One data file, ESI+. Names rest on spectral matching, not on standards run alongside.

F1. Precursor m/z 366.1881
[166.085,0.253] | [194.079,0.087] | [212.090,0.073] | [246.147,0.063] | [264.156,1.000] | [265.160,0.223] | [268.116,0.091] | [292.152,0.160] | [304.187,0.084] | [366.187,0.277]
Neutral formula C17H29NO6 ([M+Na]+); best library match 3-hydroxy-6-[[(E)-3-hydroxy-2,4-dimethylhept-4-enoyl]amino]-2,4-dimethyl-5-oxohexanoic acid, SMILES CCC=C(C)C(O)C(C)C(=O)NCC(=O)C(C)C(O)C(C)C(=O)O. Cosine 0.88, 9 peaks. It comes off at 411 s.
Fragment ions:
  194.079 C8H13NNaO3+
  212.090 C8H15NNaO4+
  264.156 C13H23NNaO3+
  366.187 precursor

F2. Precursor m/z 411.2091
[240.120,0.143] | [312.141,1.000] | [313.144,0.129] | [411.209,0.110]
Ion C18H32N2NaO7+, likely [M+Na]+ of C18H32N2O7; structure open. Likely class: Peptidomimetics. It comes off at 495 s.
Fragment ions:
  240.120 C10H19NNaO4+
  312.141 C13H23NNaO6+
  411.209 precursor
Chance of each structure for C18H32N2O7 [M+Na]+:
  CC(O)C(=O)NC(C(=O)OC(C(=O)NC(C(=O)O)C(C)C)C(C)C)C(C)C: 21%
  CC(OC(=O)C(NC(=O)C(O)C(C)C)C(C)C)C(=O)NC(C(=O)O)C(C)C (in silico): 6%
  not listed: 73%

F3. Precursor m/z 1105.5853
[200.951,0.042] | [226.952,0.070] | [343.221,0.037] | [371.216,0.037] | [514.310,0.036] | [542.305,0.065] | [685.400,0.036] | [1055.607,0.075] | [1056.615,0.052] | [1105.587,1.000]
Unknown. It comes off at 765 s.

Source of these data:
Organism: Streptomyces
MS platform: Bruker maXis ESI Quadrupole TOF
Study design: Extracts of many Streptomyces strains, mostly insect-associated, were profiled by untargeted LC-MS metabolomics to compare chemical diversity. Each run is a different strain grown on agar, so the design is a strain survey without defined replicate groups.
Medium: YPM agar
Material: agar culture extract
Extract: methanol, solid phase extraction
Accession: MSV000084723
